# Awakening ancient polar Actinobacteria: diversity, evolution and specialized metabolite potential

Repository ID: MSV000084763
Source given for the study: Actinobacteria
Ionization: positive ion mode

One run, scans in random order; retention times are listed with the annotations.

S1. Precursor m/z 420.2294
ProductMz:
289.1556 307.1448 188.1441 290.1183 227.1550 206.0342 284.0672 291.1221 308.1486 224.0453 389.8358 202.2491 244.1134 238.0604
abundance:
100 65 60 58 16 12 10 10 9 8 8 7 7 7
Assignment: Ion C25H30N3O3+, likely [M+H]+ of C25H29N3O3; structure open. Likely class: Carboxylic acids and derivatives. Observed at 15.7 min.

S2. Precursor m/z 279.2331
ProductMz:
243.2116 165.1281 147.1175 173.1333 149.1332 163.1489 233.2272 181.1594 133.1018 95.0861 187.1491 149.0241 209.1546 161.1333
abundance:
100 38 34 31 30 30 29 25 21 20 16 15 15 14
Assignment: Composition C18H31O2+; not identified further. Observed at 18.9 min.

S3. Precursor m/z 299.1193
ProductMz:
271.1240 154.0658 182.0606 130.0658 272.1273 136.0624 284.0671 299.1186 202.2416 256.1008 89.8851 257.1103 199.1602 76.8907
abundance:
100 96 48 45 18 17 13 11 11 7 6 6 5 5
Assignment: Composition C20H15N2O+; not identified further. Observed at 11.3 min.

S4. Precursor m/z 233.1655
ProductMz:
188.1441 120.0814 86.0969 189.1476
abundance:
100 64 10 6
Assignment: Composition C14H21N2O+; not identified further. Likely class: Carboxylic acids and derivatives. Observed at 10.7 min.

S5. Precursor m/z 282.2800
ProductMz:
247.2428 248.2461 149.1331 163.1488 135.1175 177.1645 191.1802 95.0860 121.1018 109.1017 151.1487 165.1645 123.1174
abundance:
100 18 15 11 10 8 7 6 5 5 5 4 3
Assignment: Fragments: 247.2428 C18H31+, 149.1331 C11H17+. Composition C18H36NO+; not identified further. Likely class: Fatty Acyls. Observed at 29.9 min.

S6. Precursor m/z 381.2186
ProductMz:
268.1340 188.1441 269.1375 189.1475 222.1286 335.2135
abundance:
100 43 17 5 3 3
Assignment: Ion C23H29N2O3+, likely [M+H]+ of C23H28N2O3; structure open. Likely class: Carboxylic acids and derivatives. Observed at 17.4 min.

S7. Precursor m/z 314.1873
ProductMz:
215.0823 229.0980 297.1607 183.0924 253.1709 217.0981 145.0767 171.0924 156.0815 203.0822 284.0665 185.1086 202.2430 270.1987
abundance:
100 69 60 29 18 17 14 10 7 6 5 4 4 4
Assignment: Main product ions: 297.1607 C18H21N2O2+, 229.0980 C13H13N2O2+, 215.0823 C12H11N2O2+, 183.0924 C12H11N2+. Level 4: C18H23N3O2 | [M+H]+. Observed at 10.6 min.

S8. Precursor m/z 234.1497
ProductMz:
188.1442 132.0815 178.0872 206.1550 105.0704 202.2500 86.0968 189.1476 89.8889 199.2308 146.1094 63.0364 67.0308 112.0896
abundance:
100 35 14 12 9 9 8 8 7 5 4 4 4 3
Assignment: Composition C14H20NO2+; not identified further. Observed at 18.2 min.

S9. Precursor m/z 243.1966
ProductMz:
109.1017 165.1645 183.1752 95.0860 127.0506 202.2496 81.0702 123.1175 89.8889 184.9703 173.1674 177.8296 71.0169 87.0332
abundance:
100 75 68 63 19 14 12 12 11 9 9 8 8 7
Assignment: Peaks explained: 183.1752 C12H23O+, 165.1645 C12H21+, 109.1017 C8H13+, 95.0860 C7H11+. Composition C14H27O3+; not identified further. Observed at 15.8 min.
Possible structures for C14H26O3 [M+H]+ (probability): [(Z)-12-hydroxydodec-9-enyl] acetate, CC(=O)OCCCCCCCCC=CCCO 0.15; other 0.85

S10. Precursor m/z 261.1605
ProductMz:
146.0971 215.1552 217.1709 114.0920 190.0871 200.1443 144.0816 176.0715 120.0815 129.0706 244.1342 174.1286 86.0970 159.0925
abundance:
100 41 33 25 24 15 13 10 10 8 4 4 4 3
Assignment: Ion C15H21N2O2+; neutral C15H20N2O2, RDBE 7; structure open. Observed at 12.3 min.

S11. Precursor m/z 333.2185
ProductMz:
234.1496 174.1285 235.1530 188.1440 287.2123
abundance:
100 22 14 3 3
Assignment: Ion C19H29N2O3+, likely [M+H]+ of C19H28N2O3; structure open. Likely class: Carboxylic acids and derivatives. Observed at 16.5 min.
Possible structures for C19H28N2O3 [M+H]+ (probability): CC(C)CC(NC(Cc1ccccc1)C(=O)N1CCCC1)C(=O)O (in silico) 0.13; other 0.87

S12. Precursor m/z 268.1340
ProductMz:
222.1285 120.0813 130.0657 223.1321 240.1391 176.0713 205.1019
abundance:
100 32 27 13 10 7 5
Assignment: Main product ions: 240.1391 C16H18NO+, 222.1285 C16H16N+, 130.0657 C9H8N+, 120.0813 C8H10N+. Ion formula probably C17H18NO2+. Possibly formed in the source. Observed at 17.4 min.

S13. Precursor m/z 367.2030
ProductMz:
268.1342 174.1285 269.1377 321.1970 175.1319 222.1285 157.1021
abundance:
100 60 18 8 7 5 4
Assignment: Main product ions: 321.1970 C21H25N2O+, 268.1342 C17H18NO2+, 222.1285 C16H16N+, 174.1285 C12H16N+. Ion C22H27N2O3+, likely [M+H]+ of C22H26N2O3; structure open. Likely class: Carboxylic acids and derivatives. Observed at 16.6 min.
Possible structures for C22H26N2O3 [M+H]+ (probability): O=C(O)C(Cc1ccccc1)NC(Cc1ccccc1)C(=O)N1CCCC1 (in silico) 0.11; CC(C)C(N)C(=O)N1Cc2ccccc2CC1C(=O)OCc1ccccc1 0.05; other 0.84

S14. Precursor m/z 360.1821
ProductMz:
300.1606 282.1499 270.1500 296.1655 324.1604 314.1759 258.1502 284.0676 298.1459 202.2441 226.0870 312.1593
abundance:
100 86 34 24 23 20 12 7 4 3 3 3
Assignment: Ion C20H26NO5+, likely [M+H]+ of C20H25NO5; structure open. Observed at 14.2 min.

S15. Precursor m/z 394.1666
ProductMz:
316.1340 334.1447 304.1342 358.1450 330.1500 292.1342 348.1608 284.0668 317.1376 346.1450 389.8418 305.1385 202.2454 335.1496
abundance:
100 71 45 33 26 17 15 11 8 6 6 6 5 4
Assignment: Ion C23H24NO5+, likely [M+H]+ of C23H23NO5; structure open. Observed at 14.2 min.

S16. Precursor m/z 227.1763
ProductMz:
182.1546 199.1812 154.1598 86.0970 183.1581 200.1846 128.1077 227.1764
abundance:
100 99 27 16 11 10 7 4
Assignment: Ion C12H23N2O2+, likely [M+H]+ of C12H22N2O2; structure open. Likely class: Carboxylic acids and derivatives. Observed at 10.0 min.
Possible structures for C12H22N2O2 [M+H]+ (probability): Cyclo(L-leucyl-leucyl), CC(C)CC1NC(=O)C(CC(C)C)NC1=O 0.28; Cyclo-(Leu-Ile), CCC(C)C1N=C(O)C(CC(C)C)N=C1O 0.14; cyclo(L-isoleucyl-isoleucyl), CCC(C)C1NC(=O)C(C(C)CC)NC1=O 0.07; other 0.51

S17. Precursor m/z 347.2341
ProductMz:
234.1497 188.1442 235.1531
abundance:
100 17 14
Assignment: Peaks explained: 234.1497 C14H20NO2+, 188.1442 C13H18N+. Ion C20H31N2O3+, likely [M+H]+ of C20H30N2O3; structure open. Likely class: Carboxylic acids and derivatives. Observed at 18.2 min.
Possible structures for C20H30N2O3 [M+H]+ (probability): CC(C)CC(NC(Cc1ccccc1)C(=O)N1CCCCC1)C(=O)O (in silico) 0.11; other 0.89

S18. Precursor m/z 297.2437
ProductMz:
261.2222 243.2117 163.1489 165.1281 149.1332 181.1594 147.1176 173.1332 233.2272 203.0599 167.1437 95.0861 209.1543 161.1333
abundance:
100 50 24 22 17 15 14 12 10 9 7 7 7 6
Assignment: Composition C18H33O3+; not identified further. Observed at 18.9 min.

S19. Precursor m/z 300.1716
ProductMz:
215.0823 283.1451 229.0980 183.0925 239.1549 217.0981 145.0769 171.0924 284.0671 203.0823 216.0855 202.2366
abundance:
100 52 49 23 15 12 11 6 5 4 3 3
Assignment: Fragment formulas: 283.1451 C17H19N2O2+, 229.0980 C13H13N2O2+, 215.0823 C12H11N2O2+. Ion C17H22N3O2+, likely [M+H]+ of C17H21N3O2; structure open. Observed at 9.5 min.

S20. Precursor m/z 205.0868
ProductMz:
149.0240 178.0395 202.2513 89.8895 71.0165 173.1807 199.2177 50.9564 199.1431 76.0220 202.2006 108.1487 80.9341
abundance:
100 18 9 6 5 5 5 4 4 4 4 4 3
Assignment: Composition C12H13O3+; not identified further. Observed at 24.3 min.

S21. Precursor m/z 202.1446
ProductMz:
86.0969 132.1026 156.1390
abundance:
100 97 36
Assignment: Main product ions: 132.1026 C6H14NO2+, 86.0969 C5H12N+. Ion C10H20NO3+, likely [M+H]+ of C10H19NO3; structure open. Likely class: Carboxylic acids and derivatives. Observed at 9.9 min.

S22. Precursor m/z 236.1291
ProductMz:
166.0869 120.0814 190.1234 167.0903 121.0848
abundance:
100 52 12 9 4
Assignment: Fragment formulas: 166.0869 C9H12NO2+, 120.0814 C8H10N+. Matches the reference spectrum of Phe-C4:0. Formula C13H17NO3, ion [M+H]+, structure CCCC(=O)NC(Cc1ccccc1)C(=O)O. Observed at 10.8 min.

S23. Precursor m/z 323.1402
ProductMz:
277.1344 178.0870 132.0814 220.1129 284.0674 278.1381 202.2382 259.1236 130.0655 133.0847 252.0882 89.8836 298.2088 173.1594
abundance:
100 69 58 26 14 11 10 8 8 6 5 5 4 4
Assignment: Ion C19H19N2O3+, likely [M+H]+ of C19H18N2O3; structure open. Likely class: Carboxylic acids and derivatives. Observed at 9.6 min.

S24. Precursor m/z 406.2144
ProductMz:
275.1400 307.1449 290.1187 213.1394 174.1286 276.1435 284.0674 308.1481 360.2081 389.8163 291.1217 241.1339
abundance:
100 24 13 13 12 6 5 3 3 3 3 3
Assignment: Ion C24H28N3O3+, likely [M+H]+ of C24H27N3O3; structure open. Observed at 14.5 min.
Possible structures for C24H27N3O3 [M+H]+ (probability): CC(C)C(NC(=O)C1Cc2c([nH]c3ccccc23)C(Cc2ccccc2)N1)C(=O)O (in silico) 0.16; CC(C)C1NC(C(=O)NC(Cc2ccccc2)C(=O)O)Cc2c1[nH]c1ccccc21 (in silico) 0.03; other 0.81

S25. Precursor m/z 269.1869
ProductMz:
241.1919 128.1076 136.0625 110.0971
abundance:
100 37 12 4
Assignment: Main product ions: 241.1919 C13H25N2O2+, 128.1076 C7H14NO+. Composition C14H25N2O3+; not identified further. Observed at 12.4 min.

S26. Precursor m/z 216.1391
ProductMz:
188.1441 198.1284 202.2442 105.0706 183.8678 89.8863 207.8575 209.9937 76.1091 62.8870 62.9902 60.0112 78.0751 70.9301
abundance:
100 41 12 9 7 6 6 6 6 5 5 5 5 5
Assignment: Fragment formulas: 198.1284 C14H16N+, 188.1441 C13H18N+. Composition C14H18NO+; not identified further. Observed at 10.5 min.

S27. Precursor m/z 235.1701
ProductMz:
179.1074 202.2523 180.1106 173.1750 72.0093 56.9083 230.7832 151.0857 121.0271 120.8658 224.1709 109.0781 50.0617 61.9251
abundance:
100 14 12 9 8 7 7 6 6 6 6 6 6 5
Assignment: Composition C15H23O2+; not identified further. Observed at 22.4 min.
